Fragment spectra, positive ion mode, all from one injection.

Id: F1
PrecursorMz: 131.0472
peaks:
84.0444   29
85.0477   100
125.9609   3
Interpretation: Unknown. Retention time: 3.3 min.

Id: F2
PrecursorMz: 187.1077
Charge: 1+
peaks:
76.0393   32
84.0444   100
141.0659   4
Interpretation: C8H15N2O3+; most likely C8H14N2O3 as [M+H]+. No structure assigned. (p = 0.71). Retention time: 2.9 min.
Peak assignments: 76.0393 = C2H6NO2+ loss of C6H9NO | 84.0444 = C4H6NO+ loss of C4H9NO2

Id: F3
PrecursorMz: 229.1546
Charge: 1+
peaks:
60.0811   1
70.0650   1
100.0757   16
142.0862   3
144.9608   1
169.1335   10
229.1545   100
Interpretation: Ion formula C11H21N2O3+; adduct and structure open. (p = 0.90). Retention time: 3.2 min.
Peak assignments: 70.0650 = C4H8N+ loss of C7H13NO3 | 100.0757 = C5H10NO+ loss of C6H11NO2 | 142.0862 = C7H12NO2+ loss of C4H9NO | 169.1335 = C9H17N2O+ loss of C2H4O2 | 229.1545 = precursor
Candidates, with the chance of each: Tmap, CC(C(=O)N1CCCC1C(=O)[O-])[N+](C)(C)C as [M]+, p=9% | C[N+](C)(C)CC(=O)N1CCCC1CC(=O)O as [M]+ (in silico), p=6% | something else, p=85%

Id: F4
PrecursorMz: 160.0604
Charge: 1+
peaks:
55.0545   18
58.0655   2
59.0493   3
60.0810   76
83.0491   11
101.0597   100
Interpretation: Best ion formula, uncertain: C6H10NO4+. May be an in-source fragment. (p = 0.85). Retention time: 2.7 min.
Peak assignments: 55.0545 = C4H7+ loss of C2H3NO4 | 60.0810 = C3H10N+ loss of C3O4 | 83.0491 = C5H7O+ loss of CH3NO3 | 101.0597 = C5H9O2+ loss of CHNO2

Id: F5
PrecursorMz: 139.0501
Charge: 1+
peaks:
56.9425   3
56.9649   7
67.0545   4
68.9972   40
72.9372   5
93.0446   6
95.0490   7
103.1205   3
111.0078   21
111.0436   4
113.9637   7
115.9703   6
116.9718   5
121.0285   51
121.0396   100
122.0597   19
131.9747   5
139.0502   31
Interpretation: C6H7N2O2+; most likely C6H6N2O2 as [M+H]+. No structure assigned. (p = 0.99). Retention time: 3.6 min.
Peak assignments: 67.0545 = C5H7+ loss of CN2O2 | 68.9972 = C3HO2+ loss of C3H6N2 | 93.0446 = C5H5N2+ loss of CH2O2 | 121.0396 = C6H5N2O+ loss of H2O | 139.0502 = precursor
Candidates for C6H6N2O2 [M+H]+, with the chance of each: 2-aminonicotinic acid, Nc1ncccc1C(=O)O, p=27% | Urocanic acid, O=C(O)C=Cc1cnc[nH]1, p=11% | 2-methanimidoyl-1H-pyrrole-3-carboxylic acid, N=Cc1[nH]ccc1C(=O)O, p=4% | 1H-diazepine-5-carboxylic acid, O=C(O)C1=CC=NNC=C1, p=3% | something else, p=55%

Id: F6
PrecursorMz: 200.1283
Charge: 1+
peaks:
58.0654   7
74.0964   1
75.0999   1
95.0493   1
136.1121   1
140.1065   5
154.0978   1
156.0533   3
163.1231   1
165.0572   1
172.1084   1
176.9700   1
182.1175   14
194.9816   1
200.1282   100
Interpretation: Ion formula C10H18NO3+; adduct and structure open. (p = 0.97). Retention time: 4.5 min.
Peak assignments: 58.0654 = C3H8N+ loss of C7H10O3 | 74.0964 = C4H12N+ loss of C6H6O3 | 95.0493 = C6H7O+ loss of C4H11NO2 | 136.1121 = C9H14N+ loss of CH2O2 + H2O | 140.1065 = C8H14NO+ loss of C2H4O2 | 182.1175 = C10H16NO2+ loss of H2O | 200.1282 = precursor

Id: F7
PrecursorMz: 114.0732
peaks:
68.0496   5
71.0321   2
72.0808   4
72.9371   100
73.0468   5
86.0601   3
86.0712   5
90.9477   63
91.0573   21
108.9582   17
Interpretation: Unknown. Retention time: 3.1 min.

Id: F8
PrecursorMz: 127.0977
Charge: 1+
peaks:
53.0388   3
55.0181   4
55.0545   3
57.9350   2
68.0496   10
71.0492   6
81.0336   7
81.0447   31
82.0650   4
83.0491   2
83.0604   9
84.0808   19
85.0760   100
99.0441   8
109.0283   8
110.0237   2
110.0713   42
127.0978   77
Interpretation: C5H11N4+; most likely C5H10N4 as [M+H]+. No structure assigned. Class: Organonitrogen compounds. (p = 0.81). Retention time: 2.6 min.
Peak assignments: 68.0496 = C4H6N+ loss of CH5N3 | 81.0447 = C4H5N2+ loss of CH6N2 | 83.0604 = C4H7N2+ loss of CH4N2 | 85.0760 = C4H9N2+ loss of CH2N2 | 110.0713 = C5H8N3+ loss of NH3 | 127.0978 = precursor
Candidates for C5H10N4 [M+H]+, with the chance of each: 2-(3-cyanopropyl)guanidine, N#CCCCN=C(N)N, p=49% | 5,6-dihydro-1H-pyridazine-2-carboximidamide, N=C(N)N1C=CCCN1, p=4% | something else, p=47%

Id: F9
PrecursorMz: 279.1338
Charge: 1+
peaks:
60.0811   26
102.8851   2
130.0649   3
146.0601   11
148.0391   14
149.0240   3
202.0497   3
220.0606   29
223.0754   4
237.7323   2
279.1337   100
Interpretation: Ion formula C14H19N2O4+; adduct and structure open. (p = 0.98). Retention time: 3.0 min.
Peak assignments: 60.0811 = C3H10N+ | 130.0649 = C9H8N+ loss of C5H11NO4 | 146.0601 = C9H8NO+ loss of C5H11NO3 | 148.0391 = C8H6NO2+ loss of C6H13NO2 | 149.0240 = C8H5O3+ loss of C6H14N2O | 202.0497 = C11H8NO3+ loss of C3H11NO | 220.0606 = C11H10NO4+ loss of C3H9N | 279.1337 = precursor

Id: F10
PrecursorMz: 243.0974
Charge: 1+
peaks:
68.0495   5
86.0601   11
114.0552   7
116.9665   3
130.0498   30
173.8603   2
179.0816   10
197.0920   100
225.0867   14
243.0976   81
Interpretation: C10H15N2O5+; most likely C10H14N2O5 as [M+H]+. No structure assigned. Class: Carboxylic acids and derivatives. (p = 0.85). Retention time: 2.9 min.
Peak assignments: 68.0495 = C4H6N+ loss of C6H9NO5 | 86.0601 = C4H8NO+ loss of C6H7NO4 | 114.0552 = C5H8NO2+ loss of C5H7NO3 | 130.0498 = C5H8NO3+ loss of C5H7NO2 | 179.0816 = C9H11N2O2+ loss of CH2O2 + H2O | 197.0920 = C9H13N2O3+ loss of CH2O2 | 225.0867 = C10H13N2O4+ loss of H2O | 243.0976 = precursor

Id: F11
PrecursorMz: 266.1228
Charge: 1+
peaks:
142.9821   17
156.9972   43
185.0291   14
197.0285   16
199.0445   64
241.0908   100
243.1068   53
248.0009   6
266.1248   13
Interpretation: No annotation. Retention time: 3.8 min.

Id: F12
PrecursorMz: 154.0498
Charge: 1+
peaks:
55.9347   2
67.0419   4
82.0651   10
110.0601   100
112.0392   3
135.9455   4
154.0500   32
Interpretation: Ion formula C7H8NO3+; adduct and structure open. (p = 1.00). Retention time: 2.6 min.
Peak assignments: 82.0651 = C5H8N+ loss of C2O3 | 110.0601 = C6H8NO+ loss of CO2 | 154.0500 = precursor

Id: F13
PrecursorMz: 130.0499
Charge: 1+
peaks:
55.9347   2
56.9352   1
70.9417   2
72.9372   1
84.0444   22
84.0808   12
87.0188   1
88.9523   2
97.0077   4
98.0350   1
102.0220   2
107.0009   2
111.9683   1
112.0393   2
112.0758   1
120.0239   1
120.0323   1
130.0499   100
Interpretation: Ion formula C5H8NO3+; adduct and structure open. Class: Carboxylic acids and derivatives. (p = 1.00). Retention time: 4.2 min.
Peak assignments: 84.0444 = C4H6NO+ loss of CH2O2 | 112.0393 = C5H6NO2+ loss of H2O | 130.0499 = precursor
Candidates, with the chance of each: Pyroglutamic acid, O=C1CCC(C(=O)O)N1 as [M+H]+, p=31% | glutamic acid, NC(CCC(=O)O)C(=O)O as [M+H-H2O]+, p=11% | 4-hydroxy-2,3-dihydro-1H-pyrrole-2-carboxylic acid, O=C(O)C1CC(O)=CN1 as [M+H]+, p=5% | something else, p=53%

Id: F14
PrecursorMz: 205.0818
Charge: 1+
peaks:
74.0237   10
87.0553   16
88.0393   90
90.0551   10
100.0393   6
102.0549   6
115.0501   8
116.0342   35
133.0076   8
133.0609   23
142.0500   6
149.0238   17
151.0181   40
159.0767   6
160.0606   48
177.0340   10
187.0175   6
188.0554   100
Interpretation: C7H13N2O5+; most likely C7H12N2O5 as [M+H]+. No structure assigned. Class: Carboxylic acids and derivatives. (p = 0.93). Retention time: 2.6 min.
Peak assignments: 74.0237 = C2H4NO2+ loss of C5H9NO3 | 87.0553 = C3H7N2O+ loss of C4H6O4 | 88.0393 = C3H6NO2+ loss of C4H7NO3 | 90.0551 = C3H8NO2+ loss of C4H5NO3 | 100.0393 = C4H6NO2+ loss of C3H7NO3 | 102.0549 = C4H8NO2+ loss of C3H5NO3 | 115.0501 = C4H7N2O2+ loss of C3H6O3 | 116.0342 = C4H6NO3+ loss of C3H7NO2 | 133.0609 = C4H9N2O3+ loss of C3H4O2 | 142.0500 = C6H8NO3+ loss of CH5NO2 | 159.0767 = C6H11N2O3+ loss of CH2O2 | 160.0606 = C6H10NO4+ loss of CH3NO | 188.0554 = C7H10NO5+ loss of NH3
Candidates for C7H12N2O5 [M+H]+, with the chance of each: CC(O)C(=O)NC(CC(N)=O)C(=O)O (in silico), p=18% | something else, p=82%

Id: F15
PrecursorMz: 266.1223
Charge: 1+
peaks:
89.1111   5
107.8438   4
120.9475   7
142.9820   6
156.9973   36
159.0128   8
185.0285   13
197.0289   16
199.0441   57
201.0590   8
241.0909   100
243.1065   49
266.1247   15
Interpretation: Not annotated. Retention time: 3.7 min.

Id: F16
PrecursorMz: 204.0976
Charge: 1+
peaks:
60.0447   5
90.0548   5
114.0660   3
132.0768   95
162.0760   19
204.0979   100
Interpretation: C7H14N3O4+; most likely C7H13N3O4 as [M+H]+. No structure assigned. Class: Carboxylic acids and derivatives. (p = 0.94). Retention time: 3.8 min.
Peak assignments: 60.0447 = C2H6NO+ loss of C5H8N2O3 | 90.0548 = C3H8NO2+ loss of C4H6N2O2 | 132.0768 = C4H10N3O2+ loss of C3H4O2 | 162.0760 = C6H12NO4+ loss of CH2N2 | 204.0979 = precursor
Candidates for C7H13N3O4 [M+H]+, with the chance of each: 2-[2-[carbamimidoyl(methyl)amino]acetyl]oxypropanoic acid, CC(OC(=O)CN(C)C(=N)N)C(=O)O, p=45% | [2-[carbamimidoyl(methyl)amino]acetyl] 2-hydroxypropanoate, CC(O)C(=O)OC(=O)CN(C)C(=N)N, p=4% | something else, p=51%

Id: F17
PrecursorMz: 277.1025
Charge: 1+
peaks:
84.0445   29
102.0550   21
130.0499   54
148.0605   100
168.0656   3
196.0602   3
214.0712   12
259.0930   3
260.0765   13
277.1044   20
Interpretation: [M+H]+, C10H16N2O7, NC(CCC(=O)NC(CCC(=O)O)C(=O)O)C(=O)O, .gamma.-Glutamyl-L-glutamic Acid [level 2]. Compound class: Organic acids and derivatives > Carboxylic acids and derivatives. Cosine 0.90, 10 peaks. Retention time: 2.6 min.
Peak assignments: 84.0445 = C4H6NO+ loss of C6H11NO6 | 102.0550 = C4H8NO2+ (piece *CCC(N)C(=O)O) | 130.0499 = C5H8NO3+ (piece *C(=O)CCC(N)C(=O)O) | 148.0605 = C5H10NO4+ (piece *NC(CCC(=O)O)C(=O)O) | 168.0656 = C8H10NO3+ loss of C2H7NO4 | 196.0602 = C9H10NO4+ loss of CH7NO3 | 214.0712 = C9H12NO5+ loss of CH5NO2 | 259.0930 = C10H15N2O6+ loss of H2O | 260.0765 = C10H14NO7+ loss of NH3 | 277.1044 = precursor

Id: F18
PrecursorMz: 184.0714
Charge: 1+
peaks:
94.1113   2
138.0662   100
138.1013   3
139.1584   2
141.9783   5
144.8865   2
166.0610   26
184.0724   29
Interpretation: C7H10N3O3+; most likely C7H9N3O3 as [M+H]+. No structure assigned. (p = 0.98). Retention time: 3.7 min.
Peak assignments: 138.0662 = C6H8N3O+ loss of CH2O2 | 166.0610 = C7H8N3O2+ loss of H2O | 184.0724 = precursor

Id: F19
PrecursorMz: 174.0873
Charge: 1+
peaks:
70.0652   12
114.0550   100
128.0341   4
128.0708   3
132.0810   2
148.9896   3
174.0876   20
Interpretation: Ion formula C6H12N3O3+; adduct and structure open. (p = 0.99). Retention time: 2.6 min.
Peak assignments: 70.0652 = C4H8N+ loss of C2H4N2O3 | 114.0550 = C5H8NO2+ loss of CH4N2O | 174.0876 = precursor
Candidates for C6H11N3O3 [M+H]+, with the chance of each: 2-oxoarginine, N=C(N)NCCCC(=O)C(=O)O, p=41% | something else, p=59%

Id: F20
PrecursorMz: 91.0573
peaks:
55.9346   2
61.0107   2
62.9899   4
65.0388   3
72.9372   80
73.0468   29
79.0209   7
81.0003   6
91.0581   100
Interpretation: Unassigned. Retention time: 4.2 min.

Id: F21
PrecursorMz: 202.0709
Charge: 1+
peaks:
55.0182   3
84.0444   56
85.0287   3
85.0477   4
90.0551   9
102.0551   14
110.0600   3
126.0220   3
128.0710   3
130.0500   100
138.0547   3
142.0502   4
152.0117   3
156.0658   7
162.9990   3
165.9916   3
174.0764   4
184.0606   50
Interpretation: Ion formula C8H12NO5+; adduct and structure open. Class: Carboxylic acids and derivatives. (p = 0.99). Retention time: 2.8 min.
Peak assignments: 84.0444 = C4H6NO+ loss of C4H6O4 | 90.0551 = C3H8NO2+ loss of C5H4O3 | 102.0551 = C4H8NO2+ loss of C4H4O3 | 130.0500 = C5H8NO3+ loss of C3H4O2 | 156.0658 = C7H10NO3+ loss of CH2O2 | 174.0764 = C7H12NO4+ loss of CO | 184.0606 = C8H10NO4+ loss of H2O
Candidates, with the chance of each: N-lactoylglutamic acid, CC(O)C(=O)NC(CCC(=O)O)C(=O)O as [M+H-H2O]+, p=24% | 2-(prop-2-enoylamino)pentanedioic acid, C=CC(=O)NC(CCC(=O)O)C(=O)O as [M+H]+, p=8% | something else, p=68%

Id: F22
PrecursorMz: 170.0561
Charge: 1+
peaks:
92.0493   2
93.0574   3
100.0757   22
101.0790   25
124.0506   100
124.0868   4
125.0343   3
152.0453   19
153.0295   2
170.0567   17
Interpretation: C6H8N3O3+; most likely C6H7N3O3 as [M+H]+. No structure assigned. (p = 0.94). Retention time: 2.6 min.
Peak assignments: 124.0506 = C5H6N3O+ loss of CH2O2 | 152.0453 = C6H6N3O2+ loss of H2O | 170.0567 = precursor

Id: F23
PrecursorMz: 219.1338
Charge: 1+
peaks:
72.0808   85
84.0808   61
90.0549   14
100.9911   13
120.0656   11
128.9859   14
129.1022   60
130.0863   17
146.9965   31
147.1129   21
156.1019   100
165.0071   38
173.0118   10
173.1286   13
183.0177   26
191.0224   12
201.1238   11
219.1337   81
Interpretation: C9H19N2O4+; most likely C9H18N2O4 as [M+H]+. No structure assigned. Class: Carboxylic acids and derivatives. (p = 0.80). Retention time: 2.7 min.
Peak assignments: 72.0808 = C4H10N+ loss of C5H9NO4 | 84.0808 = C5H10N+ loss of C4H9NO4 | 90.0549 = C3H8NO2+ loss of C6H11NO2 | 120.0656 = C4H10NO3+ loss of C5H9NO | 129.1022 = C6H13N2O+ loss of C3H6O3 | 130.0863 = C6H12NO2+ loss of C3H7NO2 | 147.1129 = C6H15N2O2+ loss of C3H4O2 | 156.1019 = C8H14NO2+ loss of CH5NO2 | 173.1286 = C8H17N2O2+ loss of CH2O2 | 201.1238 = C9H17N2O3+ loss of H2O | 219.1337 = precursor

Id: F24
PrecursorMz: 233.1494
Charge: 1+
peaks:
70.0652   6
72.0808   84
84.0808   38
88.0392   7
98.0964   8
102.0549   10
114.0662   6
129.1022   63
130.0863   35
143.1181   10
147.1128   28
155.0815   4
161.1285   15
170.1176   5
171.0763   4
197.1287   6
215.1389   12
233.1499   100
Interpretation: C10H21N2O4+; most likely C10H20N2O4 as [M+H]+. No structure assigned. Class: Carboxylic acids and derivatives. (p = 0.91). Retention time: 2.7 min.
Peak assignments: 70.0652 = C4H8N+ loss of C6H13NO4 | 72.0808 = C4H10N+ loss of C6H11NO4 | 84.0808 = C5H10N+ loss of C5H11NO4 | 88.0392 = C3H6NO2+ loss of C7H15NO2 | 98.0964 = C6H12N+ loss of C4H9NO4 | 102.0549 = C4H8NO2+ loss of C6H13NO2 | 129.1022 = C6H13N2O+ loss of C4H8O3 | 130.0863 = C6H12NO2+ loss of C4H9NO2 | 143.1181 = C7H15N2O+ loss of C3H6O3 | 147.1128 = C6H15N2O2+ loss of C4H6O2 | 155.0815 = C7H11N2O2+ loss of C3H10O2 | 161.1285 = C7H17N2O2+ loss of C3H4O2 | 170.1176 = C9H16NO2+ loss of CH5NO2 | 171.0763 = C7H11N2O3+ loss of C3H10O | 197.1287 = C10H17N2O2+ loss of 2 H2O | 215.1389 = C10H19N2O3+ loss of H2O | 233.1499 = precursor

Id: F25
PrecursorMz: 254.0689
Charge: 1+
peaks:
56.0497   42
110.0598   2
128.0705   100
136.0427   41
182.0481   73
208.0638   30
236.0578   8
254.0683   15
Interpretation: C8H16NO6S+; most likely C8H15NO6S as [M+H]+. No structure assigned. Class: Carboxylic acids and derivatives. (p = 0.99). Retention time: 4.0 min.
Peak assignments: 56.0497 = C3H6N+ loss of C5H10O6S | 128.0705 = C6H10NO2+ loss of C2H6O4S | 136.0427 = C4H10NO2S+ loss of C4H6O4 | 182.0481 = C5H12NO4S+ loss of C3H4O2 | 208.0638 = C7H14NO4S+ loss of CH2O2 | 236.0578 = C8H14NO5S+ loss of H2O | 254.0683 = precursor
Candidates for C8H15NO6S [M+H]+, with the chance of each: CC(O)C(=O)NC(CCS(C)(=O)=O)C(=O)O (in silico), p=21% | something else, p=79%

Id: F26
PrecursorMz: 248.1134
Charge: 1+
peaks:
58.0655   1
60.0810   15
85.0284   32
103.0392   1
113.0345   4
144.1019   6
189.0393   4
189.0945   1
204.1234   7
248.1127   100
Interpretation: Malonylcarnitine, C10H17NO6, [M+H]+, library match (level 2). SMILES C[N+](C)(C)CC(CC(=O)[O-])OC(=O)CC(=O)O In shorthand, CAR 3:1;O2. Belongs to Lipids and lipid-like molecules > Fatty Acyls. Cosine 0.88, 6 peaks. Retention time: 2.6 min.
Peak assignments: 58.0655 = C3H8N+ dimethyliminium | 60.0810 = C3H10N+ protonated trimethylamine | 85.0284 = C4H5O2+ acylcarnitine marker | 144.1019 = C7H14NO2+ (piece *C(CC(=O)[O-])C[N+](C)(C)C) | 204.1234 = C9H18NO4+ loss of CO2 | 248.1127 = precursor

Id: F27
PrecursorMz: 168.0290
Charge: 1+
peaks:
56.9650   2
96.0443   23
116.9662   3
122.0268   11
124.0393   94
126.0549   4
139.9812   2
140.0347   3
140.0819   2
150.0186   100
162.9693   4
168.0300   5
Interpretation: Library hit: quinolinic acid; C7H5NO4; [M+H]+; O=C(O)c1cccnc1C(=O)O. Class: Organoheterocyclic compounds > Pyridines and derivatives. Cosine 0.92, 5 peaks. Retention time: 2.8 min.
Peak assignments: 96.0443 = C5H6NO+ loss of C2O3 | 124.0393 = C6H6NO2+ loss of CO2 | 140.0347 = C6H6NO3+ loss of CO | 150.0186 = C7H4NO3+ loss of H2O | 168.0300 = precursor

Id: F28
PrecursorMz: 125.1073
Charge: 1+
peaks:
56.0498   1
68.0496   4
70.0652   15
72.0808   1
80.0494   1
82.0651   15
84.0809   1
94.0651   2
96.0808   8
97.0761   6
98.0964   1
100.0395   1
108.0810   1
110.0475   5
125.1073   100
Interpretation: Ion formula C7H13N2+; adduct and structure open. Class: Azepanes. (p = 1.00). Retention time: 2.6 min.
Peak assignments: 56.0498 = C3H6N+ loss of C4H7N | 68.0496 = C4H6N+ loss of C3H7N | 70.0652 = C4H8N+ loss of C3H5N | 72.0808 = C4H10N+ loss of C3H3N | 80.0494 = C5H6N+ loss of C2H7N | 82.0651 = C5H8N+ loss of C2H5N | 84.0809 = C5H10N+ loss of C2H3N | 94.0651 = C6H8N+ loss of CH5N | 96.0808 = C6H10N+ loss of CH3N | 97.0761 = C5H9N2+ loss of C2H4 | 98.0964 = C6H12N+ loss of HCN | 108.0810 = C7H10N+ loss of NH3 | 125.1073 = precursor

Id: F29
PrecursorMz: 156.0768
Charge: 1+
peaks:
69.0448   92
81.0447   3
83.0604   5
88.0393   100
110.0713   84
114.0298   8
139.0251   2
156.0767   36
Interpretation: Level 2: 3-(1-Pyrazolyl)-alanine | C6H9N3O2 | [M+H]+ | NC(Cn1cccn1)C(=O)O. Class: Organic acids and derivatives / Carboxylic acids and derivatives. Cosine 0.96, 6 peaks. Retention time: 2.6 min.
Peak assignments: 69.0448 = C3H5N2+ loss of C3H5NO2 | 81.0447 = C4H5N2+ (piece *Cn1cccn1) | 83.0604 = C4H7N2+ (piece *Cn1cccn1) | 88.0393 = C3H6NO2+ loss of C3H4N2 | 110.0713 = C5H8N3+ loss of CH2O2 | 156.0767 = precursor

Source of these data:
Source: Homo sapiens
Sample: method: LC-MS/MS positive, data-dependent MS2 setting IE1; material: cord serum
Project: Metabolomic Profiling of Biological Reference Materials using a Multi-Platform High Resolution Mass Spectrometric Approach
Keywords: Metabolomics, Biofluid
Repository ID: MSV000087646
